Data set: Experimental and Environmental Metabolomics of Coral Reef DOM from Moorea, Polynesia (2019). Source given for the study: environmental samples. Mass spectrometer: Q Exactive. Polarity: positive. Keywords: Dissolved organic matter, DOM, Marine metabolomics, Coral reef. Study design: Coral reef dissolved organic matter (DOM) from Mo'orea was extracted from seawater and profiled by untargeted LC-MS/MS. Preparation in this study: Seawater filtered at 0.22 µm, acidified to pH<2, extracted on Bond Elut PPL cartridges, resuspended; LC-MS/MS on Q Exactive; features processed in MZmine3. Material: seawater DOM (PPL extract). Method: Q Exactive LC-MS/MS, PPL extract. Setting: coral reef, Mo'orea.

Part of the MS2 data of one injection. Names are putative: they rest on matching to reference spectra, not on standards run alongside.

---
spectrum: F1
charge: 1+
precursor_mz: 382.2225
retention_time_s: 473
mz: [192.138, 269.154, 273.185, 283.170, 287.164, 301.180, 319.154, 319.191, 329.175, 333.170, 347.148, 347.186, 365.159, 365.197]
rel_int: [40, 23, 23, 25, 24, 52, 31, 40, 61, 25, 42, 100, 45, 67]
annotation: ["C12H18NO+", "C18H21O2+", "C18H25O2+", "C19H23O2+ (loss of CH9NO4)", "C18H23O3+ (loss of C2H9NO3)", "C19H25O3+ (loss of CH7NO3)", "C18H23O5+ (loss of C2H9NO)", "C19H27O4+ (loss of CH5NO2)", "C20H25O4+ (loss of 2 H2O + NH3)", "C19H25O5+ (loss of CH7NO)", null, "C20H27O5+ (loss of H2O + NH3)", null, "C20H29O6+ (loss of NH3)"]
ID: The ion is C20H32NO6+.

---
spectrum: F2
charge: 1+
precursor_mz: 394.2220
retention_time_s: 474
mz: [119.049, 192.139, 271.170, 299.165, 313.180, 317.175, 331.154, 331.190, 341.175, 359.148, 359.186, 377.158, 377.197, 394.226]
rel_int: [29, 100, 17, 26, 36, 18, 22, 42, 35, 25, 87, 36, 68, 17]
annotation: ["C8H7O+", "C12H18NO+", "C18H23O2+", "C19H23O3+ (loss of C2H9NO3)", "C20H25O3+ (loss of CH7NO3)", "C19H25O4+ (loss of C2H7NO2)", "C19H23O5+ (loss of C2H9NO)", "C20H27O4+ (loss of CH5NO2)", "C21H25O4+ (loss of 2 H2O + NH3)", null, "C21H27O5+ (loss of H2O + NH3)", null, "C21H29O6+ (loss of NH3)", "C21H32NO6+ precursor"]
ID: The ion is C21H32NO6+.

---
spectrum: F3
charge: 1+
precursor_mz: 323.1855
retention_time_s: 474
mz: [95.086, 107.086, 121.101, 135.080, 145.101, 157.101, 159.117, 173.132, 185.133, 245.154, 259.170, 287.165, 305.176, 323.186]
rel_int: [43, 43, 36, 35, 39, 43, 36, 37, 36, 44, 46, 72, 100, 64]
annotation: ["C7H11+", "C8H11+", "C9H13+", "C9H11O+", "C11H13+", "C12H13+", "C12H15+", null, "C14H17+", "C16H21O2+ (loss of C2H6O3)", "C17H23O2+ (loss of CH2O2 + H2O)", null, "C18H25O4+ (loss of H2O)", "C18H27O5+ precursor"]
ID: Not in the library, but it fragments like Verrucarol (CC1=CC2OC3CC(O)C(C)(C2(CO)CC1)C31CO1) offset by +56.0262 = +C3H4O. Likely C18H26O5, observed as [M+H]+. The link is tentative.

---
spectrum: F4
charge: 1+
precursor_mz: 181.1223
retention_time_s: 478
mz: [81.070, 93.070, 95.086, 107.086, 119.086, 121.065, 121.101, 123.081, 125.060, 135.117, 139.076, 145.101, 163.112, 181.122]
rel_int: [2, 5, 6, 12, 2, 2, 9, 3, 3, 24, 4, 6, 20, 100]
annotation: ["C6H9+", "C7H9+ (loss of C4H8O2)", "C7H11+ (loss of C4H6O2)", "C8H11+ (loss of C3H6O2)", "C9H11+ (loss of C2H6O2)", "C8H9O+ (loss of C3H8O)", "C9H13+ (loss of C2H4O2)", "C8H11O+ (loss of C3H6O)", "C7H9O2+ (loss of C4H8)", "C10H15+ (loss of CH2O2)", "C8H11O2+ (loss of C3H6)", "C11H13+ (loss of 2 H2O)", "C11H15O+ (loss of H2O)", "C11H17O2+ precursor"]
ID: Putatively Dihydroactinidiolide (C11H16O2, [M+H]+): CC1(C)CCCC2(C)OC(=O)C=C12

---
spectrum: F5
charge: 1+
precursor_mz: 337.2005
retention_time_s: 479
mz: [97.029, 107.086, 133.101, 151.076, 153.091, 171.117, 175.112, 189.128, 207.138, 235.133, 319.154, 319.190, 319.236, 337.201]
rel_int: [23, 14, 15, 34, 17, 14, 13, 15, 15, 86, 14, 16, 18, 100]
annotation: ["C5H5O2+", "C8H11+", "C10H13+", "C9H11O2+", "C9H13O2+", "C13H15+", "C12H15O+", "C13H17O+", "C13H19O2+", "C14H19O3+", null, "C19H27O4+ (loss of H2O)", null, "C19H29O5+ precursor"]
ID: The ion is C19H29O5+.
